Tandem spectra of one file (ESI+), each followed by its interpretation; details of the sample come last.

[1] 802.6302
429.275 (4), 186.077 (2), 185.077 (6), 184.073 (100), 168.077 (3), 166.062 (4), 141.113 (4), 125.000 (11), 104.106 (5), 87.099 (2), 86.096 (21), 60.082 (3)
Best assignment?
phosphatidylcholine; PC 37:1; C45H88NO8P; [M+H]+. It comes off at 10.3 min.
Fragment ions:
  86.096 C5H12N+
  104.106 C5H14NO+
  125.000 C2H6O4P+
  166.062 C5H13NO3P+
  184.073 C5H15NO4P+

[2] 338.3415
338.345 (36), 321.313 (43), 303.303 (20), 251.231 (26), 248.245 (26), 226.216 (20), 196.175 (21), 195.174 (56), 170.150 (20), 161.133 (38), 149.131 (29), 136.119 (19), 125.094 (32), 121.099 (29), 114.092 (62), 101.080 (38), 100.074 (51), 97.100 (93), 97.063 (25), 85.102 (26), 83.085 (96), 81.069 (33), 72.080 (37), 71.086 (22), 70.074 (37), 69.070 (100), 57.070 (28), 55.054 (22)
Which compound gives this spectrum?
Composition C22H44NO+; not identified further. (p = 0.99). It comes off at 10.7 min.
Fragment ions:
  55.054 C4H7+
  57.070 C4H9+
  69.070 C5H9+
  71.086 C5H11+
  72.080 C4H10N+
  83.085 C6H11+
  97.100 C7H13+
  114.092 C6H12NO+
  161.133 C12H17+
  195.174 C13H23O+
  226.216 C14H28NO+
  303.303 C22H39+ loss of H2O + NH3
  338.345 C22H44NO+ precursor

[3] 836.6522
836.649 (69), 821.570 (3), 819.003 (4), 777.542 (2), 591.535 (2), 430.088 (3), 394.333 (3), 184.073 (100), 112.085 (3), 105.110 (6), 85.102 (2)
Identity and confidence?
Level 4: C49H91NO7P+. It comes off at 10.4 min.
Fragment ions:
  184.073 C5H15NO4P+
  836.649 C49H91NO7P+ precursor

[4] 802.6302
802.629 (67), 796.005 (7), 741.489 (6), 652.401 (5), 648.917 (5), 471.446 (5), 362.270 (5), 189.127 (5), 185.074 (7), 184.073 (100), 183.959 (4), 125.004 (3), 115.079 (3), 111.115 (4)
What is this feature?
Fragments are those of a phosphatidylcholine. Mass fits PC 37:1, C45H88NO8P, as [M+H]+. It comes off at 11.4 min.
Fragment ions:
  184.073 C5H15NO4P+
  189.127 C13H17O+
  362.270 C22H36NO3+
  802.629 C45H89NO8P+ precursor

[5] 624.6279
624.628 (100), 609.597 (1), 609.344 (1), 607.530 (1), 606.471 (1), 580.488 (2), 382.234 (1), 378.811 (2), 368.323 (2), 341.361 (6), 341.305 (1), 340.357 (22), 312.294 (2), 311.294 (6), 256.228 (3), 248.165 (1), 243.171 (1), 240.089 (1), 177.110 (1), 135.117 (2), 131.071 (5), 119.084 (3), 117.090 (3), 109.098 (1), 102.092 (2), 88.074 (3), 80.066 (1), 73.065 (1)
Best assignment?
Composition C40H82NO3+; not identified further. (p = 0.90). It comes off at 10.2 min.
Fragment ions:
  73.065 C4H9O+
  102.092 C5H12NO+
  117.090 C6H13O2+
  131.071 C6H11O3+
  135.117 C10H15+
  256.228 C15H30NO2+
  311.294 C20H39O2+
  340.357 C22H46NO+
  341.305 C21H41O3+
  624.628 C40H82NO3+ precursor
Chance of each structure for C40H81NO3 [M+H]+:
  2-[2-hydroxyethyl(octadecyl)amino]ethyl octadecanoate, CCCCCCCCCCCCCCCCCCN(CCO)CCOC(=O)CCCCCCCCCCCCCCCCC (0.19)
  not listed (0.81)

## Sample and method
Organism: Tolypocladium inflatum
Acquired on: 6545 Q-TOF LC/MS
Preparation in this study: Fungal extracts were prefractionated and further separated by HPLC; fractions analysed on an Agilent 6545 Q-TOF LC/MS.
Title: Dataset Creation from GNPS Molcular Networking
